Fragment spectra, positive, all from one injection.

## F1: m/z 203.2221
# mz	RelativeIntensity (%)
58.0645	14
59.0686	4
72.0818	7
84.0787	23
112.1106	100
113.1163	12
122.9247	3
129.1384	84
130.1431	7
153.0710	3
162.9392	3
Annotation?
C10H26N4, seen as [M+H]+. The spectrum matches Spermine, NCCCNCCCCNCCCN (MSI level 2). It comes off at 65 s.
Peak formulas, by exact mass: 58.0645 C3H8N+; 129.1384 C7H17N2+ (*CCCCNCCCN)

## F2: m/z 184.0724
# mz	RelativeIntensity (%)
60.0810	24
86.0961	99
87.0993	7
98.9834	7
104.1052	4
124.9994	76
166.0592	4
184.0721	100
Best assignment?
Putatively Phosphocholine (C5H15NO4P, [M]+): P(=O)(O)(O)OCC[N+](C)(C)C Regioisomers cannot be ruled out by MS2. It comes off at 75 s.
Peak formulas, by exact mass: 60.0810 C3H10N+ protonated trimethylamine; 86.0961 C5H12N+ loss of H3PO4; 98.9834 H4O4P+ loss of C5H11N; 124.9994 C2H6O4P+ loss of C3H9N; 184.0721 C5H15NO4P+ (precursor)

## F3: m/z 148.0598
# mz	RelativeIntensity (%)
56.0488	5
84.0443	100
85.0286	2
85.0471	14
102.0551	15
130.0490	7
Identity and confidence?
glutamic acid, C5H9NO4, [M+H]+, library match (level 2). SMILES NC(CCC(=O)O)C(=O)O Stereochemistry is not determined. It comes off at 75 s.
Peak formulas, by exact mass: 56.0488 C3H6N+ loss of C2H4O4; 84.0443 C4H6NO+ loss of CH2O2 + H2O; 85.0286 C4H5O2+ loss of CH5NO2; 102.0551 C4H8NO2+ loss of CH2O2; 130.0490 C5H8NO3+ loss of H2O

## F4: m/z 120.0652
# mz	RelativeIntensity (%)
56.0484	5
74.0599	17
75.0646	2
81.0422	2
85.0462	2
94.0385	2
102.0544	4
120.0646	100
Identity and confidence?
Likely formula C4H9NO3 ([M+H]+, ion C4H10NO3+). Likely class: Carboxylic acids and derivatives. Estimated probability 0.97. It comes off at 75 s.
Peak formulas, by exact mass: 56.0484 C3H6N+ loss of CH2O2 + H2O; 74.0599 C3H8NO+ loss of CH2O2; 102.0544 C4H8NO2+ loss of H2O; 120.0646 C4H10NO3+ (precursor)
Candidates for C4H9NO3 [M+H]+, with the chance of each: threonine, CC(O)C(N)C(=O)O (16%); something else (84%)

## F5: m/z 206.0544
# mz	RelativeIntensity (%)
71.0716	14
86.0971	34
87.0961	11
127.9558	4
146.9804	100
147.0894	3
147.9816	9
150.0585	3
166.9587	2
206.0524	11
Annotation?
Ion formula C5H14NNaO4P+; adduct and structure open. This ion alone may not settle the call. Estimated probability 0.94. It comes off at 76 s.
Peak formulas, by exact mass: 86.0971 C5H12N+; 146.9804 C2H5NaO4P+ loss of C3H9N; 206.0524 C5H14NNaO4P+ (precursor)

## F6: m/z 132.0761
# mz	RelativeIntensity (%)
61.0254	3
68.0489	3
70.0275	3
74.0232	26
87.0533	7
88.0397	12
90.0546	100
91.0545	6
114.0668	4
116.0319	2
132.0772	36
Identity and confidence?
Likely formula C4H9N3O2 ([M+H]+, ion C4H10N3O2+). Likely class: Carboxylic acids and derivatives. Estimated probability 0.99. It comes off at 77 s.
Peak formulas, by exact mass: 74.0232 C2H4NO2+ loss of C2H6N2; 88.0397 C3H6NO2+ loss of CH4N2; 90.0546 C3H8NO2+ loss of CH2N2; 132.0772 C4H10N3O2+ (precursor)
Candidates for C4H9N3O2 [M+H]+, with the chance of each: Creatine, CN(CC(=O)O)C(=N)N (37%); 2-carbamimidamidopropanoic acid, CC(NC(=N)N)C(=O)O (7%); something else (56%)

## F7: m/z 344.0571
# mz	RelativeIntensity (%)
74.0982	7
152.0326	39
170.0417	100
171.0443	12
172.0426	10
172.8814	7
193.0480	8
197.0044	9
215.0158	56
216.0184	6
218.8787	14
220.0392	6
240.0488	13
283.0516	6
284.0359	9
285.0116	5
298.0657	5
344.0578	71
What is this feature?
Likely formula C11H15NO10 ([M+Na]+, ion C11H15NNaO10+). Likely class: Carboxylic acids and derivatives. Estimated probability 0.91. It comes off at 173 s.
Peak formulas, by exact mass: 170.0417 C5H9NNaO4+; 193.0480 C10H9O4+; 197.0044 C6H6NaO6+; 215.0158 C6H8NaO7+; 284.0359 C9H11NNaO8+ loss of C2H4O2; 344.0578 C11H15NNaO10+ (precursor)
Candidates for C11H15NO10 [M+Na]+, with the chance of each: O=C(O)CCC(NC(=O)CC(O)(CC(=O)O)C(=O)O)C(=O)O (16%); O=C(O)CCC(NC(=O)C(O)(CC(=O)O)CC(=O)O)C(=O)O (5%); NC(CCC(=O)OC(CC(=O)O)(CC(=O)O)C(=O)O)C(=O)O (5%); NC(CCC(=O)O)C(=O)OC(CC(=O)O)(CC(=O)O)C(=O)O (4%); something else (70%)

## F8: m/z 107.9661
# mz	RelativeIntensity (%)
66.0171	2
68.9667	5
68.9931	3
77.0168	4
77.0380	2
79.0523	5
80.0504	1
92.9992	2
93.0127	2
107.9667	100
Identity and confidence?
No confident match or formula. It comes off at 236 s.

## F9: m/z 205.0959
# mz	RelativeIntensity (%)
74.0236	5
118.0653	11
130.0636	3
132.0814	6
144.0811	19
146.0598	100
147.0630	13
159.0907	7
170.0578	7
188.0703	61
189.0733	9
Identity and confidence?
Best structure, with high confidence: Tryptophan, NC(Cc1c[nH]c2ccccc12)C(=O)O (C11H12N2O2, [M+H]+). Estimated probability 0.92. It comes off at 305 s.
Peak formulas, by exact mass: 74.0236 C2H4NO2+; 118.0653 C8H8N+ (*c1c[nH]c2ccccc12); 132.0814 C9H10N+ (*Cc1c[nH]c2ccccc12); 144.0811 C10H10N+ loss of CH3NO2; 146.0598 C9H8NO+ loss of C2H5NO; 159.0907 C10H11N2+ tryptophan immonium; 188.0703 C11H10NO2+ loss of NH3
Candidates for C11H12N2O2 [M+H]+, with the chance of each: Tryptophan, NC(Cc1c[nH]c2ccccc12)C(=O)O (92%); something else (8%)

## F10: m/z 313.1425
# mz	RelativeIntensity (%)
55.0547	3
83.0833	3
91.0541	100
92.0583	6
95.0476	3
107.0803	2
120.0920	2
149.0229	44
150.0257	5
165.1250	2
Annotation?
Benzyl butyl phthalate, CCCCOC(=O)c1ccccc1C(=O)OCc1ccccc1 or a close isomer (C19H20O4, [M+H]+). Estimated probability 0.91. It comes off at 943 s.
Peak formulas, by exact mass: 91.0541 C7H7+; 149.0229 C8H5O3+
Candidates for C19H20O4 [M+H]+, with the chance of each: Benzyl butyl phthalate, CCCCOC(=O)c1ccccc1C(=O)OCc1ccccc1 (91%); something else (9%)

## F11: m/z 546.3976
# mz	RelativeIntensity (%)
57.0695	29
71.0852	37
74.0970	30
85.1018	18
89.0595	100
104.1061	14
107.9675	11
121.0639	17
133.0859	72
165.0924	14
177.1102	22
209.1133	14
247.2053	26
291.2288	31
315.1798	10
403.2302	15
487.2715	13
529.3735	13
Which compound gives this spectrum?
Ion formula C29H56NO8+; adduct and structure open. Estimated probability 1.00. It comes off at 1026 s.
Peak formulas, by exact mass: 57.0695 C4H9+; 71.0852 C5H11+; 85.1018 C6H13+; 121.0639 C8H9O+; 247.2053 C17H27O+; 315.1798 C16H27O6+; 403.2302 C20H35O8+; 529.3735 C29H53O8+ loss of NH3

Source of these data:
Source given for the study: Homo sapiens
Mass spectrometer: 6545 Q-TOF LC/MS
Data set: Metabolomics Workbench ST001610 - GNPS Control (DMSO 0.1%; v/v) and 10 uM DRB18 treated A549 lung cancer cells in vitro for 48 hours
